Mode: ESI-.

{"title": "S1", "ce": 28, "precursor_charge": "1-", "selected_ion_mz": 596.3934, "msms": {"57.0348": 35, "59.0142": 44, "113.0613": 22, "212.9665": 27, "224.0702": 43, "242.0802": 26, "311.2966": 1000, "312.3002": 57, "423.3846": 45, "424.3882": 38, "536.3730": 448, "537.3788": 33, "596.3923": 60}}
Level 3: LPC 20:0 | C28H58NO7P | [M+HCOO]-. Branching and the place of the chain on the backbone are not determined. Observed at 6.9 min.
Annotated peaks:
596.3923: C29H59NO9P- precursor
536.3730: C27H55NO7P- loss of C2H4O2
423.3846: C27H51O3-
311.2966: C20H39O2-
224.0702: C7H15NO5P-
59.0142: C2H3O2-

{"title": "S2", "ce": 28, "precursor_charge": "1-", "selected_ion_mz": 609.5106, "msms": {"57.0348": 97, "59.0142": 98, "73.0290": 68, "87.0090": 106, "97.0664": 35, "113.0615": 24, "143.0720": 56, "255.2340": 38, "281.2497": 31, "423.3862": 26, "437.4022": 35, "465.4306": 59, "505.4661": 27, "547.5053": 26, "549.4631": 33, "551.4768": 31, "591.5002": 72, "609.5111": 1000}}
Best ion formula, uncertain: C37H69O6-. Another ion of the same compound would help confirm this. Estimated probability 0.79. Observed at 7.1 min.
Annotated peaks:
609.5111: C37H69O6- precursor
591.5002: C37H67O5- loss of H2O
465.4306: C30H57O3-
437.4022: C28H53O3-
423.3862: C27H51O3-
281.2497: C18H33O2-
255.2340: C16H31O2-
143.0720: C7H11O3-
113.0615: C6H9O2-
97.0664: C6H9O-
87.0090: C3H3O3-
73.0290: C3H5O2-
59.0142: C2H3O2-
57.0348: C3H5O-

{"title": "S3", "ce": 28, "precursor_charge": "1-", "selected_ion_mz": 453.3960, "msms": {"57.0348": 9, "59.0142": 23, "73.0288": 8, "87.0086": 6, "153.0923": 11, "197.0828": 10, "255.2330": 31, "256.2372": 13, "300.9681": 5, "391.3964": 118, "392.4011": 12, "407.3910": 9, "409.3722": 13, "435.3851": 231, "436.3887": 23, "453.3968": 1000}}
Likely formula C28H54O4 ([M-H]-, ion C28H53O4-). Estimated probability 0.99. Observed at 6.9 min.
Annotated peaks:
453.3968: C28H53O4- precursor
435.3851: C28H51O3- loss of H2O
391.3964: C27H51O- loss of CH2O3
255.2330: C16H31O2-
153.0923: C9H13O2-
59.0142: C2H3O2-

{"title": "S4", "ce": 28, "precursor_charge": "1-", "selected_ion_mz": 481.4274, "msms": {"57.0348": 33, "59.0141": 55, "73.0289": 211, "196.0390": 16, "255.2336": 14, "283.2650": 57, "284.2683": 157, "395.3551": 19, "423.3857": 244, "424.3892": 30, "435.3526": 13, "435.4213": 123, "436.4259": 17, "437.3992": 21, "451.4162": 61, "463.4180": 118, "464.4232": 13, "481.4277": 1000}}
Ion formula C30H57O4-; adduct and structure open. Estimated probability 0.95. Observed at 6.9 min.
Annotated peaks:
481.4277: C30H57O4- precursor
463.4180: C30H55O3- loss of H2O
451.4162: C29H55O3- loss of CH2O
437.3992: C28H53O3- loss of C2H4O
435.4213: C29H55O2- loss of CH2O2
423.3857: C27H51O3- loss of C3H6O
395.3551: C25H47O3- loss of C5H10O
283.2650: C18H35O2-
255.2336: C16H31O2-
73.0289: C3H5O2-
59.0141: C2H3O2-
57.0348: C3H5O-

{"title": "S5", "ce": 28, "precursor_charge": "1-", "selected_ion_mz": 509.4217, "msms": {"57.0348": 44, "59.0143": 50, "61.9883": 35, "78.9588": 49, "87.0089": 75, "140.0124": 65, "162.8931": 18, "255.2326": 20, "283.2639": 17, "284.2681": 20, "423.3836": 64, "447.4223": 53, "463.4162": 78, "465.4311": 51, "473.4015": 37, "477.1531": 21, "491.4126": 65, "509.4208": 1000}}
Ion formula C31H57O5-; adduct and structure open. Estimated probability 0.99. Observed at 6.9 min.
Annotated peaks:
509.4208: C31H57O5- precursor
491.4126: C31H55O4- loss of H2O
473.4015: C31H53O3- loss of 2 H2O
465.4311: C30H57O3- loss of CO2
463.4162: C30H55O3- loss of CH2O2
447.4223: C30H55O2- loss of CH2O3
423.3836: C27H51O3- loss of C4H6O2
283.2639: C18H35O2-
255.2326: C16H31O2-
140.0124: C6H4O4-•
87.0089: C3H3O3-
59.0143: C2H3O2-
57.0348: C3H5O-

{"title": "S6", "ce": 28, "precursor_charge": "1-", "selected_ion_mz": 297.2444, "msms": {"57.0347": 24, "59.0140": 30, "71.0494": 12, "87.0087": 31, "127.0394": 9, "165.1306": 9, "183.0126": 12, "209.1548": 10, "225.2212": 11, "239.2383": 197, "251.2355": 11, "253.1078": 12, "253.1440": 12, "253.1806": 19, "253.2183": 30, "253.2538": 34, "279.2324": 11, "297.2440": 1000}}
Ion formula C18H33O3-; adduct and structure open. Estimated probability 0.99. Observed at 7.0 min.
Annotated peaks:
297.2440: C18H33O3- precursor
279.2324: C18H31O2- loss of H2O
253.2538: C17H33O- loss of CO2
253.2183: C16H29O2- loss of C2H4O
253.1806: C15H25O3- loss of C3H8
239.2383: C16H31O- loss of C2H2O2
209.1548: C13H21O2- loss of C5H12O
127.0394: C6H7O3-
87.0087: C3H3O3-
71.0494: C4H7O-
59.0140: C2H3O2-
57.0347: C3H5O-

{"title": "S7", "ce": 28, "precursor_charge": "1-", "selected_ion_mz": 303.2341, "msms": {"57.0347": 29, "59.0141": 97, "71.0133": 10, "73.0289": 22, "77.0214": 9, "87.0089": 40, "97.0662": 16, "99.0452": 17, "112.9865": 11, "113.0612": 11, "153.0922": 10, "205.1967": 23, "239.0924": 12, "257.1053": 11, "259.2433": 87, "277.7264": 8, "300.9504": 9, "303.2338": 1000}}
Ion formula C20H31O2-; adduct and structure open. Possibly formed in the source. Estimated probability 0.96. Observed at 6.8 min.
Annotated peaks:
303.2338: C20H31O2- precursor
259.2433: C19H31- loss of CO2
205.1967: C15H25- loss of C5H6O2
153.0922: C9H13O2-
113.0612: C6H9O2-
99.0452: C5H7O2-
97.0662: C6H9O-
73.0289: C3H5O2-
71.0133: C3H3O2-
59.0141: C2H3O2-
57.0347: C3H5O-

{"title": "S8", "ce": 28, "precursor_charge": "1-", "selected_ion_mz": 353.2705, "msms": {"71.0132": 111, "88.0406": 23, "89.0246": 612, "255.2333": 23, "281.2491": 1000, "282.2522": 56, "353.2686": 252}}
Ion formula C21H37O4-; adduct and structure open. Estimated probability 1.00. Observed at 6.9 min.
Annotated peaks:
353.2686: C21H37O4- precursor
281.2491: C18H33O2- loss of C3H4O2
89.0246: C3H5O3-
71.0132: C3H3O2-

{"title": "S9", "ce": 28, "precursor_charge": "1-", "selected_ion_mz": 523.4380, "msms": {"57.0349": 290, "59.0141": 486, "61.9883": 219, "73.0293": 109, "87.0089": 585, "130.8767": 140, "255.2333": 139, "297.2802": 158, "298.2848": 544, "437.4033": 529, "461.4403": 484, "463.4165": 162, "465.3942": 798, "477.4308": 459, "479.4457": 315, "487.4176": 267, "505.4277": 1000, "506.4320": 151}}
Ion formula C32H59O5-; adduct and structure open. Estimated probability 0.99. Observed at 6.8 min.
Annotated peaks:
505.4277: C32H57O4- loss of H2O
487.4176: C32H55O3- loss of 2 H2O
479.4457: C31H59O3- loss of CO2
477.4308: C31H57O3- loss of CH2O2
465.3942: C29H53O4- loss of C3H6O
463.4165: C30H55O3- loss of C2H4O2
297.2802: C19H37O2-
255.2333: C16H31O2-
87.0089: C3H3O3-
73.0293: C3H5O2-
59.0141: C2H3O2-
57.0349: C3H5O-

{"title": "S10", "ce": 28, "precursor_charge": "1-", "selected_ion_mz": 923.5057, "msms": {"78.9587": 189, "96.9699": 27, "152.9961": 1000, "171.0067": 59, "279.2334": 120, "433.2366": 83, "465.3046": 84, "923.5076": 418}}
DLCL 36:4, CCCCCC=CC=CCCCCCCCCC(=O)OCC(O)COP(=O)(O)OCC(O)COP(=O)(O)OCC(O)COC(=O)CCCCCCCCC=CC=CCCCCC or a close isomer (C45H82O15P2, [M-H]-). Estimated probability 0.98. Observed at 7.1 min.
Candidates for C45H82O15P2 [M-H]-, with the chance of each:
DLCL 36:4, CCCCCC=CC=CCCCCCCCCC(=O)OCC(O)COP(=O)(O)OCC(O)COP(=O)(O)OCC(O)COC(=O)CCCCCCCCC=CC=CCCCCC (0.41)
none of these (0.59)
Annotated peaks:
923.5076: C45H81O15P2- precursor
433.2366: C21H38O7P-
279.2334: C18H31O2-
171.0067: C3H8O6P-
152.9961: C3H6O5P-
78.9587: O3P-

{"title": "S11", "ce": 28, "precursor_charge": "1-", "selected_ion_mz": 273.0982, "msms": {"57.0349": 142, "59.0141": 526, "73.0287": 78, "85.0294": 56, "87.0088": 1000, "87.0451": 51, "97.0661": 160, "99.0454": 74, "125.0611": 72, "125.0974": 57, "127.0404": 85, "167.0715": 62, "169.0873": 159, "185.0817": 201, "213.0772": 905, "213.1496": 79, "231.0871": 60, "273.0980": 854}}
Ion formula C12H17O7-; adduct and structure open. Estimated probability 0.99. Observed at 7.2 min.
Annotated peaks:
273.0980: C12H17O7- precursor
231.0871: C10H15O6- loss of C2H2O
213.0772: C10H13O5- loss of C2H4O2
185.0817: C9H13O4- loss of C3H4O3
169.0873: C9H13O3-
167.0715: C9H11O3-
127.0404: C6H7O3-
125.0974: C8H13O-
125.0611: C7H9O2-
99.0454: C5H7O2-
97.0661: C6H9O-
87.0451: C4H7O2-
87.0088: C3H3O3-
85.0294: C4H5O2-
73.0287: C3H5O2-
59.0141: C2H3O2-
57.0349: C3H5O-

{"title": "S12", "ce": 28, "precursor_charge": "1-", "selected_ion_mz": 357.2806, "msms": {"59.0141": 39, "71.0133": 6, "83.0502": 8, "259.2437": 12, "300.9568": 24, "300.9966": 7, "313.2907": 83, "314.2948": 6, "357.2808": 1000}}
Ion formula C24H37O2-; adduct and structure open. Class: Fatty Acyls. Estimated probability 1.00. Observed at 7.1 min.
Annotated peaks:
357.2808: C24H37O2- precursor
313.2907: C23H37- loss of CO2
259.2437: C19H31- loss of C5H6O2
83.0502: C5H7O-
71.0133: C3H3O2-
59.0141: C2H3O2-

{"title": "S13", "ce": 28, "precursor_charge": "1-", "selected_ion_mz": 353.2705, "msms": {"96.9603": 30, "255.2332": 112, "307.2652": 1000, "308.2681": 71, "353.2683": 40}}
Ion formula C21H37O4-; adduct and structure open. Estimated probability 0.98. Observed at 7.2 min.
Annotated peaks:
353.2683: C21H37O4- precursor
307.2652: C20H35O2- loss of CH2O2
255.2332: C16H31O2- loss of C5H6O2

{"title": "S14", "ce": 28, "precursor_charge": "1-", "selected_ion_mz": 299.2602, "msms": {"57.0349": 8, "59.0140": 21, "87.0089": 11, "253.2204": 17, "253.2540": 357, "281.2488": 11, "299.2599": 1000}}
Ion formula C18H35O3-; adduct and structure open. Estimated probability 1.00. Observed at 6.8 min.
Annotated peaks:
299.2599: C18H35O3- precursor
253.2540: C17H33O- loss of CH2O2
59.0140: C2H3O2-

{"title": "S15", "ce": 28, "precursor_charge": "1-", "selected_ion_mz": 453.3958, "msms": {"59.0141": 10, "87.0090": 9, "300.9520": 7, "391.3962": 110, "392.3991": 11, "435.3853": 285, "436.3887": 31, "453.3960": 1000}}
Likely formula C28H54O4 ([M-H]-, ion C28H53O4-). Estimated probability 0.98. Observed at 7.2 min.
Annotated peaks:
453.3960: C28H53O4- precursor
435.3853: C28H51O3- loss of H2O
391.3962: C27H51O- loss of CH2O3

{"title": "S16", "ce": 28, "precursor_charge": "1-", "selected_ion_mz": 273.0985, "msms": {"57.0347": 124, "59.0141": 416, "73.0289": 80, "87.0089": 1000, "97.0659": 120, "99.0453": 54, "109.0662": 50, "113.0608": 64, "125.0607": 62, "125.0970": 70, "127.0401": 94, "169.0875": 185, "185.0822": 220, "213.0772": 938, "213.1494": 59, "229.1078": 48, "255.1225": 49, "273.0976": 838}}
Ion formula C12H17O7-; adduct and structure open. Estimated probability 0.99. Observed at 6.9 min.
Annotated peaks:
273.0976: C12H17O7- precursor
229.1078: C11H17O5- loss of CO2
213.0772: C10H13O5- loss of C2H4O2
185.0822: C9H13O4- loss of C3H4O3
169.0875: C9H13O3-
127.0401: C6H7O3-
125.0970: C8H13O-
125.0607: C7H9O2-
113.0608: C6H9O2-
109.0662: C7H9O-
99.0453: C5H7O2-
97.0659: C6H9O-
87.0089: C3H3O3-
73.0289: C3H5O2-
59.0141: C2H3O2-
57.0347: C3H5O-

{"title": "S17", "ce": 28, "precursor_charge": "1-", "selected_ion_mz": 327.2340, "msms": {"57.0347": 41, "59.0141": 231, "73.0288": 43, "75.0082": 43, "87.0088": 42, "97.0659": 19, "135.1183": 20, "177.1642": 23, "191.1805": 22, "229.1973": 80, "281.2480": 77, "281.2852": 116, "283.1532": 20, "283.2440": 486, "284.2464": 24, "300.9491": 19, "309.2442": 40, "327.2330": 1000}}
Ion formula C22H31O2-; adduct and structure open. Class: Fatty Acyls. Possibly formed in the source. Estimated probability 0.99. Observed at 6.8 min.
Annotated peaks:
327.2330: C22H31O2- precursor
283.2440: C21H31- loss of CO2
229.1973: C17H25- loss of C5H6O2
191.1805: C14H23-
177.1642: C13H21-
135.1183: C10H15-
73.0288: C3H5O2-
59.0141: C2H3O2-
57.0347: C3H5O-

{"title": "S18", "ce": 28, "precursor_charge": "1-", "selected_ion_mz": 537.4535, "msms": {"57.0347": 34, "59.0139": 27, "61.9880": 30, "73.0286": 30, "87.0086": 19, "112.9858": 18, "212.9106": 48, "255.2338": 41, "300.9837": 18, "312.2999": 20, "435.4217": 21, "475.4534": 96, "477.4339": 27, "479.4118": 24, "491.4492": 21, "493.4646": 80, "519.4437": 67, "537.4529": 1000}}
Ion formula C33H61O5-; adduct and structure open. Estimated probability 0.99. Observed at 6.8 min.
Annotated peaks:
537.4529: C33H61O5- precursor
519.4437: C33H59O4- loss of H2O
493.4646: C32H61O3- loss of CO2
491.4492: C32H59O3- loss of CH2O2
479.4118: C30H55O4- loss of C3H6O
477.4339: C31H57O3- loss of C2H4O2
475.4534: C32H59O2- loss of CH2O3
435.4217: C29H55O2-
255.2338: C16H31O2-
87.0086: C3H3O3-
73.0286: C3H5O2-
59.0139: C2H3O2-
57.0347: C3H5O-

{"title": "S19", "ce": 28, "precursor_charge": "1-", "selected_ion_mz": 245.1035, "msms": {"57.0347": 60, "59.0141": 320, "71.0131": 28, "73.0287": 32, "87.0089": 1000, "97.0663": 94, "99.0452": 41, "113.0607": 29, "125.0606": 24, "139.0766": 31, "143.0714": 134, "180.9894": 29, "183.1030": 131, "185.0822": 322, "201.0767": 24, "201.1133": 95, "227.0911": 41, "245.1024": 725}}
Ion formula C11H17O6-; adduct and structure open. Estimated probability 1.00. Observed at 6.9 min.
Annotated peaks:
245.1024: C11H17O6- precursor
201.1133: C10H17O4- loss of CO2
185.0822: C9H13O4- loss of C2H4O2
183.1030: C10H15O3- loss of CH2O3
143.0714: C7H11O3-
99.0452: C5H7O2-
97.0663: C6H9O-
87.0089: C3H3O3-
59.0141: C2H3O2-
57.0347: C3H5O-

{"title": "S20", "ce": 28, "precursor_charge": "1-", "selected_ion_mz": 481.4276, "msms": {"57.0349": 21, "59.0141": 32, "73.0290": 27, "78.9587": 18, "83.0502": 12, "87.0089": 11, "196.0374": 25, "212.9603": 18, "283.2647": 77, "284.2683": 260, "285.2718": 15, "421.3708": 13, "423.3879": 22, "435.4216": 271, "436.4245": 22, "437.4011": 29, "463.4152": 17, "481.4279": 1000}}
Ion formula C30H57O4-; adduct and structure open. Estimated probability 0.99. Observed at 7.1 min.
Annotated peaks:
481.4279: C30H57O4- precursor
463.4152: C30H55O3- loss of H2O
437.4011: C28H53O3- loss of C2H4O
435.4216: C29H55O2- loss of CH2O2
421.3708: C27H49O3- loss of C3H8O
283.2647: C18H35O2-
87.0089: C3H3O3-
83.0502: C5H7O-
73.0290: C3H5O2-
59.0141: C2H3O2-
57.0349: C3H5O-

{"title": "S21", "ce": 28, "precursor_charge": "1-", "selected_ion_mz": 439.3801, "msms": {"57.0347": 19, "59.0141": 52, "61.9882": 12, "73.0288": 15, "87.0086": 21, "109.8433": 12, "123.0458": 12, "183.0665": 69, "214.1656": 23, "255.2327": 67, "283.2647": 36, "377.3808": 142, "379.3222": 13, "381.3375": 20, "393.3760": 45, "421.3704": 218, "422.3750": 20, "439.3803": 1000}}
Ion formula C27H51O4-; adduct and structure open. Estimated probability 0.99. Observed at 6.9 min.
Annotated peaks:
439.3803: C27H51O4- precursor
421.3704: C27H49O3- loss of H2O
393.3760: C26H49O2- loss of CH2O2
381.3375: C24H45O3- loss of C3H6O
379.3222: C24H43O3- loss of C3H8O
377.3808: C26H49O- loss of CH2O3
283.2647: C18H35O2-
255.2327: C16H31O2-
123.0458: C7H7O2-
87.0086: C3H3O3-
73.0288: C3H5O2-
59.0141: C2H3O2-
57.0347: C3H5O-

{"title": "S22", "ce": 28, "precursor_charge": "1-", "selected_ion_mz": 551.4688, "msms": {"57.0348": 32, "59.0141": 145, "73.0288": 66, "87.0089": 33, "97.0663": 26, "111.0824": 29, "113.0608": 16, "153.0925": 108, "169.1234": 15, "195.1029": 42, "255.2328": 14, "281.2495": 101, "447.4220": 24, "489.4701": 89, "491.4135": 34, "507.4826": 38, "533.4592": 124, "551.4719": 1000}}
Ion formula C34H63O5-; adduct and structure open. Estimated probability 0.98. Observed at 6.9 min.
Annotated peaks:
551.4719: C34H63O5- precursor
533.4592: C34H61O4- loss of H2O
491.4135: C31H55O4- loss of C3H8O
489.4701: C33H61O2- loss of CH2O3
447.4220: C30H55O2-
281.2495: C18H33O2-
255.2328: C16H31O2-
195.1029: C11H15O3-
169.1234: C10H17O2-
153.0925: C9H13O2-
113.0608: C6H9O2-
111.0824: C7H11O-
97.0663: C6H9O-
87.0089: C3H3O3-
73.0288: C3H5O2-
59.0141: C2H3O2-
57.0348: C3H5O-

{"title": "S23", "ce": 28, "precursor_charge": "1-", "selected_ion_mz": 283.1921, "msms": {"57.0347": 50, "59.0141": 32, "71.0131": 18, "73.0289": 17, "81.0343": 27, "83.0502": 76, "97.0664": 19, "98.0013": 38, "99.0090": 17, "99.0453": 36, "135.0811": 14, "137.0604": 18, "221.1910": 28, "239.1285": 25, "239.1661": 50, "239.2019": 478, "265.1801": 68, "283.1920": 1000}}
Likely formula C16H28O4 ([M-H]-, ion C16H27O4-). Estimated probability 0.89. Observed at 6.8 min.
Annotated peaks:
283.1920: C16H27O4- precursor
239.2019: C15H27O2- loss of CO2
239.1661: C14H23O3- loss of C2H4O
239.1285: C13H19O4- loss of C3H8
221.1910: C15H25O- loss of CH2O3
99.0453: C5H7O2-
83.0502: C5H7O-
81.0343: C5H5O-
59.0141: C2H3O2-
57.0347: C3H5O-

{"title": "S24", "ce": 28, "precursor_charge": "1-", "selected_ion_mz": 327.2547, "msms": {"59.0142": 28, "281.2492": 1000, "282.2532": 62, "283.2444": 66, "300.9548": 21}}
Ion formula C19H35O4-; adduct and structure open. Estimated probability 1.00. Observed at 7.1 min.
Annotated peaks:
281.2492: C18H33O2- loss of CH2O2

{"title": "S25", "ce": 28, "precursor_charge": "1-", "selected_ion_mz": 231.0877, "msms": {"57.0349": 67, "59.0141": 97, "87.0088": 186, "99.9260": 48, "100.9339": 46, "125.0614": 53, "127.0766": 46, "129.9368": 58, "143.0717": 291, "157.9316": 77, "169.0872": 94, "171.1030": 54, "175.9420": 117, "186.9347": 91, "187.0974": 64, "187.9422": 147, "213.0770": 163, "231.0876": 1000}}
Ion formula C10H15O6-; adduct and structure open. Estimated probability 0.99. Observed at 6.8 min.
Annotated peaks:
231.0876: C10H15O6- precursor
213.0770: C10H13O5- loss of H2O
187.0974: C9H15O4- loss of CO2
169.0872: C9H13O3- loss of CH2O3
143.0717: C7H11O3- loss of C3H4O3
127.0766: C7H11O2-
125.0614: C7H9O2-
87.0088: C3H3O3-
59.0141: C2H3O2-
57.0349: C3H5O-

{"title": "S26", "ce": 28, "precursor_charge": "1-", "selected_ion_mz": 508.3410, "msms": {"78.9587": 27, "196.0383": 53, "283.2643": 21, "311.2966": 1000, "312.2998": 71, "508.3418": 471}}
Level 3: LPE 20:0 | C25H52NO7P | [M-H]-. The spectrum gives chain length, not branching or attachment site. Observed at 7.0 min.
Annotated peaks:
508.3418: C25H51NO7P- precursor
311.2966: C20H39O2-
196.0383: C5H11NO5P-

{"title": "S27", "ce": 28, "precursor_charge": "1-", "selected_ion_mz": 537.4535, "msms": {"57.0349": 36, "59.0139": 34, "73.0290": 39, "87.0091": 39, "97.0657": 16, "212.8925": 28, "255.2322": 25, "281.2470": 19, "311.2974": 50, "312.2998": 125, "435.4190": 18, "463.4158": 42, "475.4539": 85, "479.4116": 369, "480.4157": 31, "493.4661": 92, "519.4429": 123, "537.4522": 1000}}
Ion formula C33H61O5-; adduct and structure open. Estimated probability 0.99. Observed at 7.0 min.
Annotated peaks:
537.4522: C33H61O5- precursor
519.4429: C33H59O4- loss of H2O
479.4116: C30H55O4- loss of C3H6O
475.4539: C32H59O2- loss of CH2O3
463.4158: C30H55O3- loss of C3H6O2
311.2974: C20H39O2-
255.2322: C16H31O2-
97.0657: C6H9O-
87.0091: C3H3O3-
73.0290: C3H5O2-
59.0139: C2H3O2-
57.0349: C3H5O-

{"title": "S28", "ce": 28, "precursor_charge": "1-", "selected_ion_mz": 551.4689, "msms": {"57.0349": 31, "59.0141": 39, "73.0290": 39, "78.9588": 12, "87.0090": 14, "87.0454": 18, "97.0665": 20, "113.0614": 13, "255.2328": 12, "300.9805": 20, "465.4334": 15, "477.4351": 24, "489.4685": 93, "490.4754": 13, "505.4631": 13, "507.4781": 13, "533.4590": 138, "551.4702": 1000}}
Ion formula C34H63O5-; adduct and structure open. Estimated probability 0.99. Observed at 7.1 min.
Annotated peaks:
551.4702: C34H63O5- precursor
533.4590: C34H61O4- loss of H2O
507.4781: C33H63O3- loss of CO2
505.4631: C33H61O3- loss of CH2O2
489.4685: C33H61O2- loss of CH2O3
465.4334: C30H57O3- loss of C4H6O2
255.2328: C16H31O2-
113.0614: C6H9O2-
97.0665: C6H9O-
87.0454: C4H7O2-
87.0090: C3H3O3-
73.0290: C3H5O2-
59.0141: C2H3O2-
57.0349: C3H5O-

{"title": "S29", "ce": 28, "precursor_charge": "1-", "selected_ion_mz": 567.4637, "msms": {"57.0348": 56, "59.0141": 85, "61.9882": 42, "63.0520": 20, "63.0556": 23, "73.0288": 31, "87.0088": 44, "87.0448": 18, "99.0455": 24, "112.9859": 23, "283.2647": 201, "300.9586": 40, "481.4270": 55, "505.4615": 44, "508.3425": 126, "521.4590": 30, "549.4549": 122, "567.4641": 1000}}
Ion formula C34H63O6-; adduct and structure open. Estimated probability 0.99. Observed at 6.8 min.
Annotated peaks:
567.4641: C34H63O6- precursor
549.4549: C34H61O5- loss of H2O
521.4590: C33H61O4- loss of CH2O2
505.4615: C33H61O3- loss of CH2O3
481.4270: C30H57O4- loss of C4H6O2
283.2647: C18H35O2-
99.0455: C5H7O2-
87.0448: C4H7O2-
87.0088: C3H3O3-
73.0288: C3H5O2-
59.0141: C2H3O2-
57.0348: C3H5O-

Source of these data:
Organism: Mus musculus
Mass spectrometer: Thermo Q Exactive HF hybrid Orbitrap
Material: liver
Medium: standard chow diet
Dataset: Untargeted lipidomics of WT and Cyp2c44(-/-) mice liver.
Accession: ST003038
